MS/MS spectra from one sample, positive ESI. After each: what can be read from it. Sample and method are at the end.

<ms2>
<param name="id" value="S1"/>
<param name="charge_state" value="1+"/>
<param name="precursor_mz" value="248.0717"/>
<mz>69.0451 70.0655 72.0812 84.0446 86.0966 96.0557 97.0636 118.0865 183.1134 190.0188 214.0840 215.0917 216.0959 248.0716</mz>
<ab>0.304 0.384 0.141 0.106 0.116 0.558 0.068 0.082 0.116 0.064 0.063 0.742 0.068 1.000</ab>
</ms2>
Likely formula C9H9N7S ([M+H]+, ion C9H10N7S+). Confidence 0.99. RT = 0.4 min.
Peak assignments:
69.0451 C3H5N2+
96.0557 C4H6N3+
190.0188 C7H4N5S+ (C2H6N2 lost)
214.0840 C9H8N7+ (H2S lost)
215.0917 C9H9N7+•
248.0716 precursor
Structure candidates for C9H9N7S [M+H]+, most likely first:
1-methyl-3-(7H-purin-6-ylsulfanyl)pyrazol-4-amine, Cn1cc(N)c(Sc2ncnc3nc[nH]c23)n1 (15%)
2-methyl-4-(7H-purin-6-ylsulfanyl)-1H-imidazol-5-amine, Cc1nc(Sc2ncnc3nc[nH]c23)c(N)[nH]1 (8%)
other (77%)

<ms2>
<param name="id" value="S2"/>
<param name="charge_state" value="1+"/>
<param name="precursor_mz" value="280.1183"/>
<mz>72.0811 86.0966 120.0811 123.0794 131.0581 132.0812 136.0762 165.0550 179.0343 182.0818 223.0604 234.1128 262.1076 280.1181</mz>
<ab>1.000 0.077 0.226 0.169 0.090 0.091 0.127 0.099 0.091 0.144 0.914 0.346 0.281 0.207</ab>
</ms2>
Composition C14H18NO5+; not identified further. Confidence 0.99. RT = 0.6 min.
Peak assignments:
72.0811 C4H10N+
86.0966 C5H12N+
120.0811 C8H10N+
132.0812 C9H10N+
136.0762 C8H10NO+
165.0550 C9H9O3+
179.0343 C9H7O4+
182.0818 C9H12NO3+ (C5H6O2 lost)
223.0604 C11H11O5+ (C3H7N lost)
234.1128 C13H16NO3+ (CH2O2 lost)
262.1076 C14H16NO4+ (H2O lost)
280.1181 precursor

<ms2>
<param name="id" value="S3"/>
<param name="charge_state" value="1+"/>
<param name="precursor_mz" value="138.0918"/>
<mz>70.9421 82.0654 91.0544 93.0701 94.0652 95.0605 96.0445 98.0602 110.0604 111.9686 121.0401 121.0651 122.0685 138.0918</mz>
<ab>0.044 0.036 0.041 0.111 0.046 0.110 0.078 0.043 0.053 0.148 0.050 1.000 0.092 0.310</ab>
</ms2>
Composition C8H12NO+; not identified further. Confidence 1.00. RT = 0.8 min.
Peak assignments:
91.0544 C7H7+ (CH5NO lost)
93.0701 C7H9+ (CH3NO lost)
94.0652 C6H8N+ (C2H4O lost)
96.0445 C5H6NO+ (C3H6 lost)
98.0602 C5H8NO+ (C3H4 lost)
110.0604 C6H8NO+ (C2H4 lost)
121.0651 C8H9O+ (NH3 lost)
138.0918 precursor

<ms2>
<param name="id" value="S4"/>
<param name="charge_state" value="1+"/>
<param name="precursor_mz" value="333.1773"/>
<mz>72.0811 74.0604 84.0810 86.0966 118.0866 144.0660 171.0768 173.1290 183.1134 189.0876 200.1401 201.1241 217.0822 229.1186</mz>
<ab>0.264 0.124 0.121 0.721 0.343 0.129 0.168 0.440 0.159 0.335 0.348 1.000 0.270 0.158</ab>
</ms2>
Likely formula C13H24N4O6 ([M+H]+, ion C13H25N4O6+). Confidence 0.96. RT = 0.4 min.
Peak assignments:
72.0811 C4H10N+
74.0604 C3H8NO+
84.0810 C5H10N+
86.0966 C5H12N+
118.0866 C5H12NO2+
144.0660 C6H10NO3+
171.0768 C7H11N2O3+
173.1290 C8H17N2O2+
183.1134 C9H15N2O2+
189.0876 C7H13N2O4+
200.1401 C9H18N3O2+
201.1241 C9H17N2O3+
217.0822 C8H13N2O5+
229.1186 C10H17N2O4+

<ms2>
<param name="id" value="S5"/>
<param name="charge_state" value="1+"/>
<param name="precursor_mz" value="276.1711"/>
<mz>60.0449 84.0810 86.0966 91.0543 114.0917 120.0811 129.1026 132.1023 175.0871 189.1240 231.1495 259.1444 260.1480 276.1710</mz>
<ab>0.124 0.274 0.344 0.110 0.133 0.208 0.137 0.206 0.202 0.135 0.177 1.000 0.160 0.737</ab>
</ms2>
Composition C15H22N3O2+; not identified further. Confidence 0.98. RT = 0.6 min.
Peak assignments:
60.0449 C2H6NO+
84.0810 C5H10N+
86.0966 C5H12N+
91.0543 C7H7+
114.0917 C6H12NO+
120.0811 C8H10N+
129.1026 C6H13N2O+
132.1023 C6H14NO2+
175.0871 C10H11N2O+
231.1495 C14H19N2O+ (CH3NO lost)
259.1444 C15H19N2O2+ (NH3 lost)
276.1710 precursor
Structure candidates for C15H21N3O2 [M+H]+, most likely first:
3-(4-aminobutyl)-6-benzylpiperazine-2,5-dione, NCCCCC1NC(=O)C(Cc2ccccc2)NC1=O (11%)
other (89%)

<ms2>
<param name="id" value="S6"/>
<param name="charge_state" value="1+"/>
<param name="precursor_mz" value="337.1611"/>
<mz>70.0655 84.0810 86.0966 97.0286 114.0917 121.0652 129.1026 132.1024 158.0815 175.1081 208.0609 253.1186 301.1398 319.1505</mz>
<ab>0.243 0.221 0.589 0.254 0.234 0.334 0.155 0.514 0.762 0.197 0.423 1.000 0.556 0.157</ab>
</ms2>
Tentative composition C13H25N2O8+. Confidence 0.54. RT = 0.3 min.
Peak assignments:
70.0655 C4H8N+
84.0810 C5H10N+
86.0966 C5H12N+
97.0286 C5H5O2+
114.0917 C6H12NO+
121.0652 C8H9O+
129.1026 C6H13N2O+
132.1024 C6H14NO2+
158.0815 C7H12NO3+
175.1081 C7H15N2O3+
208.0609 C10H10NO4+
253.1186 C12H17N2O4+ (CH8O4 lost)
301.1398 C13H21N2O6+ (2 H2O lost)
319.1505 C13H23N2O7+ (H2O lost)

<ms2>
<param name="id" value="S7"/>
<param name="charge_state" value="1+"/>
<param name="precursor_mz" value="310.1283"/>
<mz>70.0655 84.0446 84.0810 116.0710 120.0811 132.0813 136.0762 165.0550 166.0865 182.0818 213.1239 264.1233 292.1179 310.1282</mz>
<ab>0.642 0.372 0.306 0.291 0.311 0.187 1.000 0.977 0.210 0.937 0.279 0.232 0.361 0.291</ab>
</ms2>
Composition C15H20NO6+; not identified further. Likely class: Carboxylic acids and derivatives. Confidence 0.99. RT = 0.6 min.
Peak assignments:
70.0655 C4H8N+
84.0446 C4H6NO+
84.0810 C5H10N+
116.0710 C5H10NO2+
120.0811 C8H10N+
132.0813 C9H10N+
136.0762 C8H10NO+
165.0550 C9H9O3+
166.0865 C9H12NO2+
182.0818 C9H12NO3+
264.1233 C14H18NO4+ (CH2O2 lost)
292.1179 C15H18NO5+ (H2O lost)
310.1282 precursor

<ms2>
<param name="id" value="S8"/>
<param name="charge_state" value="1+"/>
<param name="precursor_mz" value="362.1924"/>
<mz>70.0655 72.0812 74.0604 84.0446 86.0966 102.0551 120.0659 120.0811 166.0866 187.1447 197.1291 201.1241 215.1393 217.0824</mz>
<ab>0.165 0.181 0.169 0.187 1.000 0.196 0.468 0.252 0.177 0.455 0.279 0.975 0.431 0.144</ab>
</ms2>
Likely formula C15H27N3O7 ([M+H]+, ion C15H28N3O7+). Confidence 1.00. RT = 0.5 min.
Peak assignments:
70.0655 C4H8N+
72.0812 C4H10N+
74.0604 C3H8NO+
84.0446 C4H6NO+
86.0966 C5H12N+
102.0551 C4H8NO2+
120.0659 C4H10NO3+
120.0811 C8H10N+
166.0866 C9H12NO2+
187.1447 C9H19N2O2+
197.1291 C10H17N2O2+
201.1241 C9H17N2O3+
215.1393 C10H19N2O3+
217.0824 C8H13N2O5+

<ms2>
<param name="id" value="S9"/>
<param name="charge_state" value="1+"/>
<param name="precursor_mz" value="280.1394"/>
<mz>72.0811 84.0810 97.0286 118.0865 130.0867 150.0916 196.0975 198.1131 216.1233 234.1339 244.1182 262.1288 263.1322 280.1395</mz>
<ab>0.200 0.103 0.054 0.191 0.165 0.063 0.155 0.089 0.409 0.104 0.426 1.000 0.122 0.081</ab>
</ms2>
Level 3: related to the [M+H]+ ion of a known compound, CC(C)(C)C(N)C(=O)OCC(=O)C(O)C(O)C(O)CO, with -CH2 (-14.0157 Da). So [M+H]+ of C11H21NO7. The formula is firmer than the structure. RT = 0.3 min.
Peak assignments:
72.0811 C4H10N+
84.0810 C5H10N+
97.0286 C5H5O2+
118.0865 C5H12NO2+
130.0867 C6H12NO2+
150.0916 C9H12NO+
196.0975 C10H14NO3+ (CH8O4 lost)
198.1131 C10H16NO3+ (CH6O4 lost)
216.1233 C10H18NO4+ (CH2O2 + H2O lost)
234.1339 C10H20NO5+ (CH2O2 lost)
244.1182 C11H18NO5+ (2 H2O lost)
262.1288 C11H20NO6+ (H2O lost)
280.1395 precursor

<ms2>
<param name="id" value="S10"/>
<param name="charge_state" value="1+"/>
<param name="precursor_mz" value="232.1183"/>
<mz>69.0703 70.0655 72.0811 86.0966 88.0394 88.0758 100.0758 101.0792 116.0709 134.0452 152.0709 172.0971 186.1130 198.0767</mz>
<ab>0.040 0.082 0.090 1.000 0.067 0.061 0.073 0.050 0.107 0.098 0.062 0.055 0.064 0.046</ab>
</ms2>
Composition C10H18NO5+; not identified further. Confidence 1.00. RT = 0.3 min.
Peak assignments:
69.0703 C5H9+
70.0655 C4H8N+
72.0811 C4H10N+
86.0966 C5H12N+
88.0394 C3H6NO2+
88.0758 C4H10NO+
100.0758 C5H10NO+
116.0709 C5H10NO2+
134.0452 C4H8NO4+ (C6H10O lost)
152.0709 C8H10NO2+ (C2H8O3 lost)
172.0971 C8H14NO3+ (C2H4O2 lost)
186.1130 C9H16NO3+ (CH2O2 lost)
198.0767 C9H12NO4+ (CH6O lost)

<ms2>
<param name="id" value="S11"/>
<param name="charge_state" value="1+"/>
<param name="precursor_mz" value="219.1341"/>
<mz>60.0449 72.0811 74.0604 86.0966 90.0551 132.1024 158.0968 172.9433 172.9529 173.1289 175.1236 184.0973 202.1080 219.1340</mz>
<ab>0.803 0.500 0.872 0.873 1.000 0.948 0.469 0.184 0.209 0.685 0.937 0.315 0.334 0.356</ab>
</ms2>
Composition C9H19N2O4+; not identified further. Confidence 1.00. RT = 0.8 min.
Peak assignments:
60.0449 C2H6NO+
72.0811 C4H10N+
74.0604 C3H8NO+
86.0966 C5H12N+
90.0551 C3H8NO2+
132.1024 C6H14NO2+ (C3H5NO2 lost)
173.1289 C8H17N2O2+ (CH2O2 lost)
184.0973 C9H14NO3+ (H2O + NH3 lost)
202.1080 C9H16NO4+ (NH3 lost)
219.1340 precursor

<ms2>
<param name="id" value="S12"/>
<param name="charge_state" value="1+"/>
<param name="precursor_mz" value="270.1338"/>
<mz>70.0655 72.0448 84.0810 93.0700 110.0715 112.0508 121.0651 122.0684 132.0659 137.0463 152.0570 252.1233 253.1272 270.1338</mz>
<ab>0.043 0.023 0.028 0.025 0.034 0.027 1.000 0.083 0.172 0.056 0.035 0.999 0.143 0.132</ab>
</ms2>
Likely formula C13H19NO5 ([M+H]+, ion C13H20NO5+). Confidence 0.97. RT = 0.4 min.
Peak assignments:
70.0655 C4H8N+
121.0651 C8H9O+
132.0659 C5H10NO3+
252.1233 C13H18NO4+ (H2O lost)
270.1338 precursor

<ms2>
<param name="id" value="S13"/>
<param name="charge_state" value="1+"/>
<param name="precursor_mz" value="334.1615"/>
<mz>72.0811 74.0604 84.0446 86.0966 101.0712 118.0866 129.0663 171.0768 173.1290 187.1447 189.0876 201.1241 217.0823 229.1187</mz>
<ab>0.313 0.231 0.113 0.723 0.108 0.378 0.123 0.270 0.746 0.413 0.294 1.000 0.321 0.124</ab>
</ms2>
Likely formula C13H23N3O7 ([M+H]+, ion C13H24N3O7+). Confidence 0.99. RT = 0.4 min.
Peak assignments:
72.0811 C4H10N+
74.0604 C3H8NO+
84.0446 C4H6NO+
86.0966 C5H12N+
101.0712 C4H9N2O+
118.0866 C5H12NO2+
129.0663 C5H9N2O2+
171.0768 C7H11N2O3+
173.1290 C8H17N2O2+
187.1447 C9H19N2O2+
189.0876 C7H13N2O4+
201.1241 C9H17N2O3+
217.0823 C8H13N2O5+
229.1187 C10H17N2O4+

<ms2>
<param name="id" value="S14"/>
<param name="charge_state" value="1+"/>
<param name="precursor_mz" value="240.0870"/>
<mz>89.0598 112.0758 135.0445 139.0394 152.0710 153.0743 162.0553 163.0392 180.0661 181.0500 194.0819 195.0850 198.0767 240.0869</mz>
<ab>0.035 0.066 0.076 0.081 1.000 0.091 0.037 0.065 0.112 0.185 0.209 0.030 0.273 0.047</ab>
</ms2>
Level 2: N-Acetyl-3-hydroxy-L-tyrosine | C11H13NO5 | [M+H]+ | c1(CC(NC(C)=O)C(=O)O)ccc(O)c(O)c1. RT = 0.7 min.
Peak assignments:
135.0445 C8H7O2+
139.0394 C7H7O3+
152.0710 C8H10NO2+ (C3H4O3 lost)
162.0553 C9H8NO2+ (C2H6O3 lost)
163.0392 C9H7O3+ (C2H7NO2 lost)
180.0661 C9H10NO3+ (C2H4O2 lost)
181.0500 C9H9O4+ from *C(Cc1ccc(O)c(O)c1)C(=O)O
194.0819 C10H12NO3+ (CH2O2 lost)
198.0767 C9H12NO4+ (C2H2O lost)
240.0869 precursor

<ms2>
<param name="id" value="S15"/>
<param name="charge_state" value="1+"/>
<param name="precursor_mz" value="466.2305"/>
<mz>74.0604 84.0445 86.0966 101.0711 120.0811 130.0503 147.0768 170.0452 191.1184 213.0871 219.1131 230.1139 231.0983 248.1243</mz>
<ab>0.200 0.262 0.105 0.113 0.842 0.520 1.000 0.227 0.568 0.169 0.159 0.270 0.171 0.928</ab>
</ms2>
Likely formula C21H31N5O7 ([M+H]+, ion C21H32N5O7+). Confidence 1.00. RT = 0.8 min.
Peak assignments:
74.0604 C3H8NO+
84.0445 C4H6NO+
86.0966 C5H12N+
101.0711 C4H9N2O+
120.0811 C8H10N+
130.0503 C5H8NO3+
147.0768 C5H11N2O3+
170.0452 C7H8NO4+
191.1184 C11H15N2O+
213.0871 C9H13N2O4+
219.1131 C12H15N2O2+
230.1139 C9H16N3O4+
231.0983 C9H15N2O5+
248.1243 C9H18N3O5+
Structure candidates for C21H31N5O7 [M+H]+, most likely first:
CC(N)C(=O)NC(Cc1ccccc1)C(=O)NC(C(=O)NC(CCC(N)=O)C(=O)O)C(C)O (in silico) (9%)
CC(NC(=O)C(N)Cc1ccccc1)C(=O)NC(C(=O)NC(CCC(N)=O)C(=O)O)C(C)O (in silico) (5%)
other (86%)

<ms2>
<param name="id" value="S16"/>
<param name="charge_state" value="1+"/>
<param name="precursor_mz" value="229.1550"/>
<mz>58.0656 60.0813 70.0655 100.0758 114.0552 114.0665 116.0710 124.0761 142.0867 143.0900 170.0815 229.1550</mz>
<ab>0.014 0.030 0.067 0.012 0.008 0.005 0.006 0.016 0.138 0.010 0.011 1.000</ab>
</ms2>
Composition C11H21N2O3+; not identified further. Confidence 0.99. RT = 0.3 min.
Peak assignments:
58.0656 C3H8N+
60.0813 C3H10N+
70.0655 C4H8N+
100.0758 C5H10NO+
114.0552 C5H8NO2+
116.0710 C5H10NO2+
124.0761 C7H10NO+
142.0867 C7H12NO2+ (C4H9NO lost)
170.0815 C8H12NO3+ (C3H9N lost)
229.1550 precursor

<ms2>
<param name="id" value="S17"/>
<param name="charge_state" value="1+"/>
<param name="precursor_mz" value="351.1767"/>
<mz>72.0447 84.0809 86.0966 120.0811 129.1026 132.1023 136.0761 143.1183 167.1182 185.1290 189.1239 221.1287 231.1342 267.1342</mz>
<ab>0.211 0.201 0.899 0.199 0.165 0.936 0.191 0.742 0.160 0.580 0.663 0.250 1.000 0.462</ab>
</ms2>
Likely formula C14H26N2O8 ([M+H]+, ion C14H27N2O8+). Likely class: Carboxylic acids and derivatives. Confidence 0.99. RT = 0.8 min.
Peak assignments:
72.0447 C3H6NO+
84.0809 C5H10N+
86.0966 C5H12N+
120.0811 C8H10N+
129.1026 C6H13N2O+
132.1023 C6H14NO2+
136.0761 C8H10NO+
143.1183 C7H15N2O+
167.1182 C9H15N2O+
185.1290 C9H17N2O2+
189.1239 C8H17N2O3+
221.1287 C12H17N2O2+
231.1342 C10H19N2O4+
267.1342 C13H19N2O4+ (CH8O4 lost)

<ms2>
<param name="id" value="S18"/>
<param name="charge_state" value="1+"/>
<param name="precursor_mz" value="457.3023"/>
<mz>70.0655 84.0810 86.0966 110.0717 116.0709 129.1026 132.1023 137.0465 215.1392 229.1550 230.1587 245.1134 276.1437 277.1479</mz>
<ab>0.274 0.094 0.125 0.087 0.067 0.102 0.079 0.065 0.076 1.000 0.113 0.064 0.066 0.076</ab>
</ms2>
Composition C22H41N4O6+; not identified further. Confidence 0.98. RT = 0.4 min.
Peak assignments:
70.0655 C4H8N+
84.0810 C5H10N+
86.0966 C5H12N+
110.0717 C5H8N3+
116.0709 C5H10NO2+
129.1026 C6H13N2O+
132.1023 C6H14NO2+
137.0465 C5H5N4O+
215.1392 C10H19N2O3+
229.1550 C11H21N2O3+
245.1134 C10H17N2O5+

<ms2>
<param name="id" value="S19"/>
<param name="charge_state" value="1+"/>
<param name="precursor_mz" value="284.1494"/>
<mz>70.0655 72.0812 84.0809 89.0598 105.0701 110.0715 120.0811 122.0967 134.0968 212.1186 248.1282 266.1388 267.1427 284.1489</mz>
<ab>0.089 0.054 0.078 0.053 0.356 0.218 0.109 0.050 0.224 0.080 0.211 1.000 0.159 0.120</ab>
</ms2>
Likely formula C14H21NO5 ([M+H]+, ion C14H22NO5+). Confidence 0.95. RT = 0.9 min.
Peak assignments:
70.0655 C4H8N+
72.0812 C4H10N+
84.0809 C5H10N+
89.0598 C4H9O2+
105.0701 C8H9+
120.0811 C8H10N+
122.0967 C8H12N+
134.0968 C9H12N+
248.1282 C14H18NO3+ (2 H2O lost)
266.1388 C14H20NO4+ (H2O lost)
284.1489 precursor

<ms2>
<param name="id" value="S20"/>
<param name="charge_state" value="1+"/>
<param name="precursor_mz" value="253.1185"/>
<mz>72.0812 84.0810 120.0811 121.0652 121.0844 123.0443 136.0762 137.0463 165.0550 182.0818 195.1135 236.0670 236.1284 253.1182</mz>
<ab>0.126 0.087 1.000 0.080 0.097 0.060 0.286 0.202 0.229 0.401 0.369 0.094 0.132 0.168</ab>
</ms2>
Likely formula C12H16N2O4 ([M+H]+, ion C12H17N2O4+). Confidence 0.98. RT = 0.4 min.
Peak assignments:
72.0812 C4H10N+
84.0810 C5H10N+
120.0811 C8H10N+
121.0652 C8H9O+
123.0443 C7H7O2+
136.0762 C8H10NO+
165.0550 C9H9O3+ (C3H8N2O lost)
182.0818 C9H12NO3+ (C3H5NO lost)
195.1135 C10H15N2O2+ (C2H2O2 lost)
253.1182 precursor
Structure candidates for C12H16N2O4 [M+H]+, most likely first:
CC(N)C(=O)NC(Cc1ccc(O)cc1)C(=O)O (47%)
CNCC(=O)NC(Cc1ccc(O)cc1)C(=O)O (14%)
other (39%)

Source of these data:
Sample origin: Homo sapiens
MS platform: Q Exactive
Preparation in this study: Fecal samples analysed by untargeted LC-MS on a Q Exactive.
Clinical group: inflammatory bowel disease
Material: feces
Title: IBD Stool Samples Metabolomics
Keywords: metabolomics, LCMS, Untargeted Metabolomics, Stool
